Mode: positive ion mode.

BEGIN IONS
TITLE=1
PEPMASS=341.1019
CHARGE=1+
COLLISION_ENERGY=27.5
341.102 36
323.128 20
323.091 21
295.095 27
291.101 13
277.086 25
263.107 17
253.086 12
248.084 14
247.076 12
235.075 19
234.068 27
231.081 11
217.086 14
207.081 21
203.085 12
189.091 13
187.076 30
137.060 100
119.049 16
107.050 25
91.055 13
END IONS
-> Composition C19H17O6+; not identified further.
Peak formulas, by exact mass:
- 341.102 = precursor
- 277.086 = C18H13O3+
- 263.107 = C18H15O2+
- 253.086 = C16H13O3+
- 248.084 = C17H12O2+•
- 247.076 = C17H11O2+
- 235.075 = C16H11O2+
- 234.068 = C16H10O2+•
- 231.081 = C17H11O+
- 217.086 = C13H13O3+
- 207.081 = C15H11O+
- 203.085 = C16H11+
- 189.091 = C12H13O2+
- 187.076 = C12H11O2+
- 137.060 = C8H9O2+
- 119.049 = C8H7O+
- 107.050 = C7H7O+
- 91.055 = C7H7+

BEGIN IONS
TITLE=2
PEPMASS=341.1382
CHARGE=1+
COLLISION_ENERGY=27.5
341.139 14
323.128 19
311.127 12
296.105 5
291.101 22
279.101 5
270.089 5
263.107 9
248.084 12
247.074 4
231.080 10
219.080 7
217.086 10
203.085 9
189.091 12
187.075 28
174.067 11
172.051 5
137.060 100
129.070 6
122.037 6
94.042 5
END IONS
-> Composition C20H21O5+; not identified further.
Peak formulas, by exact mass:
- 341.139 = precursor
- 323.128 = C20H19O4+
- 311.127 = C19H19O4+
- 291.101 = C19H15O3+
- 279.101 = C18H15O3+
- 263.107 = C18H15O2+
- 248.084 = C17H12O2+•
- 231.080 = C17H11O+
- 219.080 = C16H11O+
- 217.086 = C13H13O3+
- 203.085 = C16H11+
- 189.091 = C12H13O2+
- 187.075 = C12H11O2+
- 174.067 = C11H10O2+•
- 137.060 = C8H9O2+
- 129.070 = C10H9+

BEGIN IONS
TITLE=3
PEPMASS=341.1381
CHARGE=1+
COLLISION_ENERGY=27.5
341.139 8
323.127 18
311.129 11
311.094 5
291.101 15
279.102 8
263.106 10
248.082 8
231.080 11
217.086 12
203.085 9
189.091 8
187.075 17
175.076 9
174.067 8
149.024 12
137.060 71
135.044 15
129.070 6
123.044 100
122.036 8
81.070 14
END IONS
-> [M+H-H2O]+ of C20H22O6: pinoresinol, COc1cc(C2OCC3C(c4ccc(O)c(OC)c4)OCC23)ccc1O, or an isomer much like it.
Chance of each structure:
- pinoresinol, COc1cc(C2OCC3C(c4ccc(O)c(OC)c4)OCC23)ccc1O as [M+H-H2O]+, p=0.46
- COc1ccc(C2OCC3C(c4ccc(OC)c(O)c4)OCC23)cc1O as [M+H-H2O]+, p=0.13
- C=C1C(=C)C(c2ccc(O)c(OC)c2)OC1c1ccc(O)c(OC)c1 as [M+H]+, p=0.05
- COc1cc(C2c3cc(O)c(OC)cc3CC3C(O)OCC23)ccc1O as [M+H-H2O]+, p=0.04
- COc1cc(C2OCC3C(c4ccc5c(c4)OC5)OCC23)ccc1O as [M+H]+, p=0.03
- something else, p=0.29
Peak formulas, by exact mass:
- 341.139 = precursor
- 323.127 = C20H19O4+
- 311.129 = C19H19O4+
- 279.102 = C18H15O3+
- 263.106 = C18H15O2+
- 231.080 = C17H11O+
- 217.086 = C13H13O3+
- 203.085 = C16H11+
- 189.091 = C12H13O2+
- 175.076 = C11H11O2+
- 149.024 = C8H5O3+
- 137.060 = C8H9O2+
- 135.044 = C8H7O2+
- 129.070 = C10H9+
- 123.044 = C7H7O2+
- 81.070 = C6H9+

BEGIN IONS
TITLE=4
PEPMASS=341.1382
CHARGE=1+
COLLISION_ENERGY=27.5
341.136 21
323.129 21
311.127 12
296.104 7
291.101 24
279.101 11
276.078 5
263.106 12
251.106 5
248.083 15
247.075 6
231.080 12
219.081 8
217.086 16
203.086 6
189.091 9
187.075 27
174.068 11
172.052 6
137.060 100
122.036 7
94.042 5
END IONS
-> Composition C20H21O5+; not identified further.
Peak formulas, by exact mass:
- 341.136 = precursor
- 323.129 = C20H19O4+
- 311.127 = C19H19O4+
- 279.101 = C18H15O3+
- 263.106 = C18H15O2+
- 251.106 = C17H15O2+
- 248.083 = C17H12O2+•
- 247.075 = C17H11O2+
- 231.080 = C17H11O+
- 219.081 = C16H11O+
- 217.086 = C13H13O3+
- 203.086 = C16H11+
- 189.091 = C12H13O2+
- 187.075 = C12H11O2+
- 174.068 = C11H10O2+•
- 137.060 = C8H9O2+

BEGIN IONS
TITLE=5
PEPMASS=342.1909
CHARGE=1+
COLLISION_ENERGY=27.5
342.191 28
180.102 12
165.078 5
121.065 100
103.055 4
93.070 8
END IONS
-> Composition C17H28NO6+; not identified further.
Peak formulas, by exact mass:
- 342.191 = precursor
- 180.102 = C10H14NO2+
- 121.065 = C8H9O+
- 103.055 = C8H7+
- 93.070 = C7H9+

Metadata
Source given for the study: Ginkgo biloba
Instrument: Q Exactive
Title: Reference metabolome of Ginkgo biloba, several tissues, redundant spectra removed
